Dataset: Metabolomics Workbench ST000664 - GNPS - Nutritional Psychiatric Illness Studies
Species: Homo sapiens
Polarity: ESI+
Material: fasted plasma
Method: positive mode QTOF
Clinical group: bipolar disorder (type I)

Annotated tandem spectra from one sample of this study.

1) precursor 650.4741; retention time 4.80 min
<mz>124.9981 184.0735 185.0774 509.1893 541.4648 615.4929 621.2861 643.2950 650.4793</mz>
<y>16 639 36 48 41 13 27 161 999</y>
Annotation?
[M+H]+ of PC 26:0, C34H68NO8P (rule-based lipid annotation). Only the total of carbons and double bonds is known.
Fragment ions: 184.0735 C5H15NO4P+ | 650.4793 precursor

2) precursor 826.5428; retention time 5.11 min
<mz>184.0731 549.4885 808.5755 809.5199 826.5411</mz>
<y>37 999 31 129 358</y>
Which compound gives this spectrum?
[M+NH4]+ of PI 32:1, C41H77O13P.
Fragment ions: 549.4885 C35H65O4+ | 809.5199 C41H78O13P+ loss of NH3 | 826.5411 precursor

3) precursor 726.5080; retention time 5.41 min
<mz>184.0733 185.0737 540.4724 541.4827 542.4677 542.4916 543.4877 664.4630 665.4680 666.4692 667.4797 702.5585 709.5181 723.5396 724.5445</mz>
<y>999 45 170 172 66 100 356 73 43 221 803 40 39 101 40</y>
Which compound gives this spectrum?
Fragments are those of a phosphatidylcholine. Mass fits PC 32:4, C40H72NO8P, as [M+H]+.
Fragment ions: 184.0733 C5H15NO4P+ | 541.4827 C33H65O5+ | 542.4677 C32H65NO3P+

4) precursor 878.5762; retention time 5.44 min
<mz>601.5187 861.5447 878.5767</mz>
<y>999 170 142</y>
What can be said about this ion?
C45H85NO13P+; most likely C45H81O13P as [M+NH4]+. No structure assigned. Likely class: Glycerophospholipids.
Fragment ions: 601.5187 C39H69O4+ | 861.5447 C45H82O13P+ loss of NH3 | 878.5767 precursor

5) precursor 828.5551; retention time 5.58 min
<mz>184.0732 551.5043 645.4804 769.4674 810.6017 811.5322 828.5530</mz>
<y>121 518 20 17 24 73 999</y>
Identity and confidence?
Formula only (level 4): ion C41H83NO13P+; adduct uncertain.
Fragment ions: 184.0732 C5H15NO4P+ | 551.5043 C35H67O4+ | 811.5322 C41H80O13P+ loss of NH3 | 828.5530 precursor

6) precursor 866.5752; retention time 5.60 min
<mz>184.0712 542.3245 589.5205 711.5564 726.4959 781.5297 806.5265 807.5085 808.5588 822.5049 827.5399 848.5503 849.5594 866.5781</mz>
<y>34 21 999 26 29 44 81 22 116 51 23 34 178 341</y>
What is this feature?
[M+NH4]+ of PI 35:2, C44H81O13P (rule-based lipid annotation).
Fragment ions: 589.5205 C38H69O4+ | 866.5781 precursor

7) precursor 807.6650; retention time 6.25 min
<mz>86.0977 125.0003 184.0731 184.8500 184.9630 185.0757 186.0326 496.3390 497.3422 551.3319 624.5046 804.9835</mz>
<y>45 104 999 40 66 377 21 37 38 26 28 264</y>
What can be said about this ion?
[M+NH4]+ of PC 36:0, C44H88NO8P.
Fragment ions: 86.0977 C5H12N+ | 125.0003 C2H6O4P+ | 184.0731 C5H15NO4P+

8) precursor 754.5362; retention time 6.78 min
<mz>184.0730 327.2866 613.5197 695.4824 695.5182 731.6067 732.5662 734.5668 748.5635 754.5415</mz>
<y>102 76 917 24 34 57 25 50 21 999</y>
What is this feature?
The ion is C42H77NO8P+.
Fragment ions: 184.0730 C5H15NO4P+ | 613.5197 C40H69O4+ | 754.5415 precursor

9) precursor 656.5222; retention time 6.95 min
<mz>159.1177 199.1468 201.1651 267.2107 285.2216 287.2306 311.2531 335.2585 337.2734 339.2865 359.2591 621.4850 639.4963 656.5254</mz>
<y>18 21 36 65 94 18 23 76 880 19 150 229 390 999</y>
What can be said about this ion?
C41H70NO5+; most likely C41H66O5 as [M+NH4]+. No structure assigned. Likely class: Glycerolipids.
Fragment ions: 201.1651 C15H21+ | 267.2107 C20H27+ | 285.2216 C20H29O+ | 335.2585 C21H35O3+ | 337.2734 C21H37O3+ | 359.2591 C23H35O3+ | 621.4850 C41H65O4+ loss of H2O + NH3 | 639.4963 C41H67O5+ loss of NH3 | 656.5254 precursor

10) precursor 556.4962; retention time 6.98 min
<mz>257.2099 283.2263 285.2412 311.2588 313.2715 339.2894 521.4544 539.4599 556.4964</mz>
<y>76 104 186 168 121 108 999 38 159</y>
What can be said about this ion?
C33H66NO5+; most likely C33H62O5 as [M+NH4]+. No structure assigned. Likely class: Glycerolipids.
Fragment ions: 257.2099 C15H29O3+ | 283.2263 C17H31O3+ | 285.2412 C17H33O3+ | 311.2588 C19H35O3+ | 339.2894 C21H39O3+ | 521.4544 C33H61O4+ loss of H2O + NH3 | 556.4964 precursor

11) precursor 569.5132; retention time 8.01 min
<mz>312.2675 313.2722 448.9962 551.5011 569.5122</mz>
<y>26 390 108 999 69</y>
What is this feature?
Best ion formula, uncertain: C35H69O5+.
Fragment ions: 313.2722 C19H37O3+ | 551.5011 C35H67O4+ loss of H2O | 569.5122 precursor

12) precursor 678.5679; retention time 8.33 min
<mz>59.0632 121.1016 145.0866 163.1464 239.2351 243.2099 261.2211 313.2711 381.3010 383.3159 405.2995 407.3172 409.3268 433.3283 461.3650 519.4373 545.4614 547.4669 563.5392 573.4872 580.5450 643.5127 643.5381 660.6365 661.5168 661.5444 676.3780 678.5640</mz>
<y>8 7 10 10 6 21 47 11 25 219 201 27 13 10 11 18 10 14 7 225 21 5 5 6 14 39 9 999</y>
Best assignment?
C41H76NO6+; most likely C41H72O6 as [M+NH4]+. No structure assigned. Likely class: Glycerolipids.
Fragment ions: 145.0866 C7H13O3+ | 243.2099 C18H27+ | 261.2211 C18H29O+ | 381.3010 C23H41O4+ | 383.3159 C23H43O4+ | 405.2995 C25H41O4+ | 407.3172 C25H43O4+ | 461.3650 C29H49O4+ | 573.4872 C37H65O4+ | 580.5450 C40H70NO+ loss of CH6O5 | 661.5444 C41H73O6+ loss of NH3 | 678.5640 precursor

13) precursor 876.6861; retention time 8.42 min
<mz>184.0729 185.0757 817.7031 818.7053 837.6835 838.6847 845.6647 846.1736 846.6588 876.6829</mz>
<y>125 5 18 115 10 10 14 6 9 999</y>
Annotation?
Lipid: PC O-44:6 (C52H94NO7P, [M+H]+).
Fragment ions: 184.0729 C5H15NO4P+ | 845.6647 C51H92NO6P+• | 876.6829 precursor

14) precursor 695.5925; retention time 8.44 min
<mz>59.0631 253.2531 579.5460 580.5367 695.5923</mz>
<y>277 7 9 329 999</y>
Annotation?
The ion is C41H79N2O6+. This ion alone may not settle the call.
Fragment ions: 580.5367 C39H68N2O+• | 695.5923 precursor

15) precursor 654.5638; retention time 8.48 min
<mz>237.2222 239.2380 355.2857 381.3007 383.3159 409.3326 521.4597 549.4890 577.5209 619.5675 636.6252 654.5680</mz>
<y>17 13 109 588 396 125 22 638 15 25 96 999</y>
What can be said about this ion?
triacylglycerol; TG 36:1; C39H72O6; [M+NH4]+.
Fragment ions: 355.2857 C21H39O4+ | 381.3007 C23H41O4+ | 383.3159 C23H43O4+ | 409.3326 C25H45O4+ | 549.4890 C35H65O4+ | 654.5680 precursor

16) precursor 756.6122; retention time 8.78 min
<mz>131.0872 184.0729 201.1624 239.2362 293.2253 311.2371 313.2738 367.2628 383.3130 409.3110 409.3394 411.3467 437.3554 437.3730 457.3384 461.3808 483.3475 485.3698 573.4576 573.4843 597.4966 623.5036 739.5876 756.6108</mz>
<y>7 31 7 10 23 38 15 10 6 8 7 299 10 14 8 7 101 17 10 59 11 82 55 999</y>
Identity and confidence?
triacylglycerol; TG 44:6; C47H78O6; [M+NH4]+.
Fragment ions: 293.2253 C22H29+ | 311.2371 C22H31O+ | 313.2738 C19H37O3+ | 411.3467 C25H47O4+ | 483.3475 C31H47O4+ | 623.5036 C41H67O4+ | 739.5876 C47H79O6+ loss of NH3 | 756.6108 precursor

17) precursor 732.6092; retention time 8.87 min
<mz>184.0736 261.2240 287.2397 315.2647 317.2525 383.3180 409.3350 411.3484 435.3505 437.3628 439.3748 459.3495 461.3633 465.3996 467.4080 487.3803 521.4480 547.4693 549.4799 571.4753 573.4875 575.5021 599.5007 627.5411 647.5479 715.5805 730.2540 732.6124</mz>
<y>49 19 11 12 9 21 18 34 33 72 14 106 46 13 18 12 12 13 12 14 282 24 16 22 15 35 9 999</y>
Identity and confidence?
Lipid: TG 42:4 (C45H78O6, [M+NH4]+).
Fragment ions: 383.3180 C23H43O4+ | 411.3484 C25H47O4+ | 435.3505 C27H47O4+ | 437.3628 C27H49O4+ | 459.3495 C29H47O4+ | 461.3633 C29H49O4+ | 467.4080 C29H55O4+ | 487.3803 C31H51O4+ | 547.4693 C35H63O4+ | 571.4753 C37H63O4+ | 573.4875 C37H65O4+ | 575.5021 C37H67O4+ | 599.5007 C39H67O4+ | 732.6124 precursor

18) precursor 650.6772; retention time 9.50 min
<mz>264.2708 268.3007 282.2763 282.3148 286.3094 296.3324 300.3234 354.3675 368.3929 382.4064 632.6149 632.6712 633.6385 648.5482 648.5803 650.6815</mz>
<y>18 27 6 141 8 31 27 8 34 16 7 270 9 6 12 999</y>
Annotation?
C43H88NO2+; most likely C43H87NO2 as [M+H]+. No structure assigned. Likely class: Sphingolipids.
Fragment ions: 264.2708 C18H34N+ | 268.3007 C18H38N+ | 282.3148 C19H40N+ | 296.3324 C20H42N+ | 382.4064 C25H52NO+ | 632.6712 C43H86NO+ loss of H2O | 650.6815 precursor
Ranked candidates for C43H87NO2 [M+H]+: CCCCCCCCCCCCCCCCCCCCCCCC(=O)NC(CC)C(O)CCCCCCCCCCCCCCC (in silico), p=8% | CCCCCCCCCCCCCCCCCCCCCCCC(=O)NC(C)C(O)CCCCCCCCCCCCCCCC (in silico), p=7% | something else, p=85%

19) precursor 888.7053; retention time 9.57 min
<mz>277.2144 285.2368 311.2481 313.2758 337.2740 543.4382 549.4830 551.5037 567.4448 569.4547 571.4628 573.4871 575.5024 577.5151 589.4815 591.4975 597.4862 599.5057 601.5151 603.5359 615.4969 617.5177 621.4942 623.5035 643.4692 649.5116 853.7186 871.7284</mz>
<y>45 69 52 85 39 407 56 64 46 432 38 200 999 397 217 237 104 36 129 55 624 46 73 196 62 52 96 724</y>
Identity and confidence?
triacylglycerol; TG 54:10; C57H90O6; [M+NH4]+.
Fragment ions: 313.2758 C19H37O3+ | 543.4382 C35H59O4+ | 551.5037 C35H67O4+ | 569.4547 C37H61O4+ | 573.4871 C37H65O4+ | 575.5024 C37H67O4+ | 589.4815 C37H65O5+ | 591.4975 C37H67O5+ | 597.4862 C39H65O4+ | 603.5359 C39H71O4+ | 615.4969 C39H67O5+ | 623.5035 C41H67O4+ | 643.4692 C43H63O4+

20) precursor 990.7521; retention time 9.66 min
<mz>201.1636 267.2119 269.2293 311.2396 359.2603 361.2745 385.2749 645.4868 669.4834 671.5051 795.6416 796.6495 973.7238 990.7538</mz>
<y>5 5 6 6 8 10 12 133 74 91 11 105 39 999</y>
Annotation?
The ion is C65H100NO6+. Likely class: Glycerolipids.
Fragment ions: 311.2396 C22H31O+ | 359.2603 C23H35O3+ | 361.2745 C23H37O3+ | 385.2749 C25H37O3+ | 645.4868 C43H65O4+ | 671.5051 C45H67O4+ | 795.6416 C58H83O+ | 796.6495 C50H86NO6+ | 973.7238 C65H97O6+ loss of NH3 | 990.7538 precursor

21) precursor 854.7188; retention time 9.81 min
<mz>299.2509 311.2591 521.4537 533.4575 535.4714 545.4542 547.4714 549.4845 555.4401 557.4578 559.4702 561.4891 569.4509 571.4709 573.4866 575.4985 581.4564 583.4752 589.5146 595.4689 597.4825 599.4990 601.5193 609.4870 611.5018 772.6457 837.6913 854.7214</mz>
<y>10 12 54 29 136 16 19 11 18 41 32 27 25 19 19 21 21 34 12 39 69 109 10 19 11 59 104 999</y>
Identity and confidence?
The ion is C54H96NO6+. Likely class: Glycerolipids.
Fragment ions: 311.2591 C19H35O3+ | 521.4537 C33H61O4+ | 533.4575 C34H61O4+ | 535.4714 C34H63O4+ | 545.4542 C35H61O4+ | 547.4714 C35H63O4+ | 555.4401 C36H59O4+ | 557.4578 C36H61O4+ | 559.4702 C36H63O4+ | 561.4891 C36H65O4+ | 571.4709 C37H63O4+ | 573.4866 C37H65O4+ | 581.4564 C38H61O4+ | 583.4752 C38H63O4+ | 595.4689 C39H63O4+ | 601.5193 C39H69O4+ | 609.4870 C40H65O4+ | 611.5018 C40H67O4+ | 772.6457 C48H86NO6+ loss of C6H10 | 854.7214 precursor

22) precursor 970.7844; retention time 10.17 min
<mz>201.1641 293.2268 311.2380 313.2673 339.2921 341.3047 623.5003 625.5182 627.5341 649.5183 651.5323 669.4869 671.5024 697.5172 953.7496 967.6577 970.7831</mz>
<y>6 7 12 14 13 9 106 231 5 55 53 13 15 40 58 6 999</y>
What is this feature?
The ion is C63H104NO6+. Likely class: Glycerolipids.
Fragment ions: 311.2380 C22H31O+ | 623.5003 C41H67O4+ | 625.5182 C41H69O4+ | 649.5183 C43H69O4+ | 651.5323 C43H71O4+ | 669.4869 C45H65O4+ | 671.5024 C45H67O4+ | 697.5172 C47H69O4+ | 970.7831 precursor

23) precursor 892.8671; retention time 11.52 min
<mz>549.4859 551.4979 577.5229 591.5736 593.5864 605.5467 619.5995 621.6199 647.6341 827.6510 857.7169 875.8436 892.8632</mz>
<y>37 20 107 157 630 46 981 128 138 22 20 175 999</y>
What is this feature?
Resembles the [M+NH4]+ spectrum of TG O-50:1 (m/z 836.8066); the precursor differs by +C4H8. Likely C57H110O5, observed as [M+NH4]+. Treat the relationship as a lead only.
Fragment ions: 591.5736 C39H75O3+ | 593.5864 C39H77O3+ | 619.5995 C41H79O3+ | 621.6199 C41H81O3+ | 647.6341 C43H83O3+ | 875.8436 C57H111O5+ loss of NH3 | 892.8632 precursor

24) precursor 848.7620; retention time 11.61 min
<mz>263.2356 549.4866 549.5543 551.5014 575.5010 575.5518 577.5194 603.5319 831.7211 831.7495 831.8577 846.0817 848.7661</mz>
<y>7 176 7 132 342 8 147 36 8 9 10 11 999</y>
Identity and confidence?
Best ion formula, uncertain: C53H102NO6+.
Fragment ions: 549.4866 C35H65O4+ | 551.5014 C35H67O4+ | 575.5010 C37H67O4+ | 577.5194 C37H69O4+ | 603.5319 C39H71O4+ | 848.7661 precursor
